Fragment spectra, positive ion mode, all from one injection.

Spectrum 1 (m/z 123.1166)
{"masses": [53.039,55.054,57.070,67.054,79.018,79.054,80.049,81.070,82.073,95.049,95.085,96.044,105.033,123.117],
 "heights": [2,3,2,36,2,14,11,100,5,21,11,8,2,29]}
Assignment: Ion formula C9H15+; adduct and structure open. Confidence 1.00. RT = 161 s.
Fragment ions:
- 67.054 C5H7+ loss of C4H8
- 79.054 C6H7+ loss of C3H8
- 81.070 C6H9+ loss of C3H6
- 95.085 C7H11+ loss of C2H4
- 123.117 C9H15+ precursor

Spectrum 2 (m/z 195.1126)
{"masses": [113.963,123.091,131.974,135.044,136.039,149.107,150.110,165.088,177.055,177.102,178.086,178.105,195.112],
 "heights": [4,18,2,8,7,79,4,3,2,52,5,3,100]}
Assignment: Ion formula C10H15N2O2+; adduct and structure open. Confidence 0.99. RT = 154 s.
Fragment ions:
- 123.091 C7H11N2+ loss of C3H4O2
- 135.044 C8H7O2+ loss of C2H8N2
- 136.039 C7H6NO2+ loss of C3H9N
- 149.107 C9H13N2+ loss of CH2O2
- 177.102 C10H13N2O+ loss of H2O
- 178.086 C10H12NO2+ loss of NH3
- 195.112 C10H15N2O2+ precursor
Possible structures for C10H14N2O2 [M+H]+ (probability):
- 3-ethyl-4-(1H-imidazol-5-ylmethyl)oxolan-2-one, CCC1C(=O)OCC1Cc1cnc[nH]1 (11%)
- Laccarin, CC(O)=C1C(O)=NC2C1=NCCC2C (7%)
- 3-(4,5,6,7-tetrahydro-1H-benzimidazol-2-yl)propanoic acid, O=C(O)CCc1nc2c([nH]1)CCCC2 (4%)
- other (78%)

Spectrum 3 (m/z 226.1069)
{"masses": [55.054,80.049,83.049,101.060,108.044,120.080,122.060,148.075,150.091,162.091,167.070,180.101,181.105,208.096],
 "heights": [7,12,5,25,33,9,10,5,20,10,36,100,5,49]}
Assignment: Likely formula C11H15NO4 ([M+H]+, ion C11H16NO4+). Confidence 0.99. RT = 162 s.
Fragment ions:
- 55.054 C4H7+
- 80.049 C5H6N+
- 83.049 C5H7O+
- 101.060 C5H9O2+
- 108.044 C6H6NO+
- 120.080 C8H10N+
- 122.060 C7H8NO+
- 148.075 C9H10NO+ loss of C2H6O3
- 150.091 C9H12NO+ loss of C2H4O3
- 162.091 C10H12NO+ loss of CH2O2 + H2O
- 167.070 C9H11O3+ loss of C2H5NO
- 180.101 C10H14NO2+ loss of CH2O2
- 208.096 C11H14NO3+ loss of H2O
Possible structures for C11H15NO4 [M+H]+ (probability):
- 5-[2-formyl-5-(hydroxymethyl)pyrrol-1-yl]pentanoic acid, O=Cc1ccc(CO)n1CCCCC(=O)O (in silico) (11%)
- other (89%)

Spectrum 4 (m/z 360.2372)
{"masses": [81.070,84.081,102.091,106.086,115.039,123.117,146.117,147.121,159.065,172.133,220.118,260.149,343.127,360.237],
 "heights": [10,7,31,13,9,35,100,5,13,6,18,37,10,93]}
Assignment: Likely formula C18H33NO6 ([M+H]+, ion C18H34NO6+). Confidence 0.96. RT = 156 s.
Fragment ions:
- 81.070 C6H9+
- 84.081 C5H10N+
- 102.091 C5H12NO+
- 106.086 C4H12NO2+
- 115.039 C5H7O3+
- 123.117 C9H15+
- 146.117 C7H16NO2+
- 159.065 C7H11O4+
- 172.133 C9H18NO2+
- 220.118 C9H18NO5+
- 260.149 C12H22NO5+
- 360.237 C18H34NO6+ precursor
Possible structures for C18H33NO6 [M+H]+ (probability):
- COC(=O)CCC(=O)OC1CC(C)(C)N(OCC(C)(C)O)C(C)(C)C1 (4%)
- CC(C)(O)CON1C(C)(C)CC(OC(=O)CCCC(=O)O)CC1(C)C (3%)
- CC1(C)CC(O)CC(C)(C)N1CCOCCOC(=O)CCCC(=O)O (in silico) (3%)
- other (90%)

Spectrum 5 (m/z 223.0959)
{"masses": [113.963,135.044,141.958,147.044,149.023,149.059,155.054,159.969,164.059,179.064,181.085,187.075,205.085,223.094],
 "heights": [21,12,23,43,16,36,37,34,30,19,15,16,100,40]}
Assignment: Likely formula C12H14O4 ([M+H]+, ion C12H15O4+). Confidence 0.96. RT = 156 s.
Fragment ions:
- 135.044 C8H7O2+ loss of C4H8O2
- 147.044 C9H7O2+ loss of C3H8O2
- 149.023 C8H5O3+ loss of C4H10O
- 149.059 C9H9O2+ loss of C3H6O2
- 181.085 C10H13O3+ loss of C2H2O
- 187.075 C12H11O2+ loss of 2 H2O
- 205.085 C12H13O3+ loss of H2O
- 223.094 C12H15O4+ precursor

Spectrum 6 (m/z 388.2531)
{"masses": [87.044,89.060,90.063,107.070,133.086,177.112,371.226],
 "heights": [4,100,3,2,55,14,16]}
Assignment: Best structure, with high confidence: Octaethylene glycol, OCCOCCOCCOCCOCCOCCOCCOCCO (C16H34O9, [M+NH4]+). Likely class: Organooxygen compounds. Confidence 0.90. RT = 161 s.
Fragment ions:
- 89.060 C4H9O2+ from *CCOCCO
- 133.086 C6H13O3+ from *CCOCCOCCO
- 177.112 C8H17O4+ from *CCOCCOCCOCCO
- 371.226 C16H35O9+ loss of NH3
Possible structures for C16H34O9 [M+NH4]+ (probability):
- Octaethylene glycol, OCCOCCOCCOCCOCCOCCOCCOCCO (90%)
- other (10%)

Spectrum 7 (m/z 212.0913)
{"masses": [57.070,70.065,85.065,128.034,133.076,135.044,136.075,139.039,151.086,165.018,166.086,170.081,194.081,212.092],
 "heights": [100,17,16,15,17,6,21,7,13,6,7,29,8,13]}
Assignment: Ion formula C10H14NO4+; adduct and structure open. Confidence 1.00. RT = 153 s.
Fragment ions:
- 57.070 C4H9+
- 70.065 C4H8N+
- 85.065 C5H9O+
- 128.034 C5H6NO3+ loss of C5H8O
- 135.044 C8H7O2+ loss of C2H7NO2
- 136.075 C8H10NO+ loss of C2H4O3
- 139.039 C7H7O3+ loss of C3H7NO
- 166.086 C9H12NO2+ loss of CH2O2
- 170.081 C8H12NO3+ loss of C2H2O
- 194.081 C10H12NO3+ loss of H2O
- 212.092 C10H14NO4+ precursor

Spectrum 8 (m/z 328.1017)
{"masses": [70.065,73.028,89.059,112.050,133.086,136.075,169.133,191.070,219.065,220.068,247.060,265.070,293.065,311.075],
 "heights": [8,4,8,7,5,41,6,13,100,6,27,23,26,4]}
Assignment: Ion formula C14H18NO8+; adduct and structure open. Confidence 1.00. RT = 158 s.
Fragment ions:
- 73.028 C3H5O2+
- 89.059 C4H9O2+
- 133.086 C6H13O3+
- 191.070 C11H11O3+
- 219.065 C12H11O4+
- 247.060 C13H11O5+ loss of CH7NO3
- 265.070 C13H13O6+ loss of CH5NO2
- 293.065 C14H13O7+ loss of H2O + NH3

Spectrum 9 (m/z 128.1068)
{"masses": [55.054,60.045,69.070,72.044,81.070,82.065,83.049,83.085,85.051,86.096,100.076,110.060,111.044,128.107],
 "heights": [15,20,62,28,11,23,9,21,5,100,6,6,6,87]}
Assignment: Ion formula C7H14NO+; adduct and structure open. Possibly formed in the source. Confidence 1.00. RT = 157 s.
Fragment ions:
- 55.054 C4H7+ loss of C3H7NO
- 60.045 C2H6NO+ loss of C5H8
- 69.070 C5H9+ loss of C2H5NO
- 72.044 C3H6NO+ loss of C4H8
- 81.070 C6H9+ loss of CH5NO
- 82.065 C5H8N+ loss of C2H6O
- 83.049 C5H7O+ loss of C2H7N
- 83.085 C6H11+ loss of CH3NO
- 86.096 C5H12N+ loss of C2H2O
- 100.076 C5H10NO+ loss of C2H4
- 128.107 C7H14NO+ precursor

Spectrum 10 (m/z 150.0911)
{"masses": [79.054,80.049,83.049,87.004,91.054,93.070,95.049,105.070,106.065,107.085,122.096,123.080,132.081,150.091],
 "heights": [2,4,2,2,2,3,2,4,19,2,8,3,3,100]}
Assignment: Ion formula C9H12NO+; adduct and structure open. Confidence 0.99. RT = 166 s.
Fragment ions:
- 79.054 C6H7+ loss of C3H5NO
- 80.049 C5H6N+ loss of C4H6O
- 83.049 C5H7O+ loss of C4H5N
- 91.054 C7H7+ loss of C2H5NO
- 93.070 C7H9+ loss of C2H3NO
- 95.049 C6H7O+ loss of C3H5N
- 105.070 C8H9+ loss of CH3NO
- 106.065 C7H8N+ loss of C2H4O
- 107.085 C8H11+ loss of HNCO
- 122.096 C8H12N+ loss of CO
- 123.080 C8H11O+ loss of HCN
- 132.081 C9H10N+ loss of H2O
- 150.091 C9H12NO+ precursor

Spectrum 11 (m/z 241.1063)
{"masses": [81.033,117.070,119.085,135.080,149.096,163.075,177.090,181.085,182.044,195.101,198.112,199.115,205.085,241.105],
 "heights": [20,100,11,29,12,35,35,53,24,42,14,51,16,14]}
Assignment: Likely formula C12H16O5 ([M+H]+, ion C12H17O5+). Confidence 0.91. RT = 160 s.
Fragment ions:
- 81.033 C5H5O+
- 117.070 C9H9+
- 119.085 C9H11+
- 135.080 C9H11O+
- 149.096 C10H13O+ loss of C2H4O4
- 163.075 C10H11O2+ loss of C2H6O3
- 177.090 C11H13O2+ loss of CH2O2 + H2O
- 181.085 C10H13O3+ loss of C2H4O2
- 195.101 C11H15O3+ loss of CH2O2
- 205.085 C12H13O3+ loss of 2 H2O
- 241.105 C12H17O5+ precursor
Possible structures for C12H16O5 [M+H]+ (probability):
- 2-carboxyethyl-5-furanpentanoic acid, O=C(O)CCCCc1ccc(CCC(=O)O)o1 (18%)
- 3-methyl-5-carboxypropyl-2-furanpropanoic acid, Cc1cc(CCCC(=O)O)oc1CCC(=O)O (4%)
- other (78%)

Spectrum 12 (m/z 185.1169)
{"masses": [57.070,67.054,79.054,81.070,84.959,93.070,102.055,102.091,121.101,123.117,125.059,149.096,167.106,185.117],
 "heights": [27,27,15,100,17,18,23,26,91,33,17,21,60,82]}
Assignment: Likely formula C10H16O3 ([M+H]+, ion C10H17O3+). Confidence 0.93. RT = 160 s.
Fragment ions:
- 57.070 C4H9+
- 67.054 C5H7+
- 79.054 C6H7+
- 81.070 C6H9+
- 93.070 C7H9+ loss of C3H8O3
- 123.117 C9H15+ loss of CH2O3
- 125.059 C7H9O2+ loss of C3H8O
- 149.096 C10H13O+ loss of 2 H2O
- 167.106 C10H15O2+ loss of H2O
- 185.117 C10H17O3+ precursor

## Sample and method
Sample origin: Alternaria
MS platform: Q Exactive
Extract: ethyl acetate
Method: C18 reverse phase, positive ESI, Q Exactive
Material: fungal culture extract
Time: 3 weeks
Project: Chemical and Genetic Fungal Diversity
Tags: LCMS, ALTERNARIA
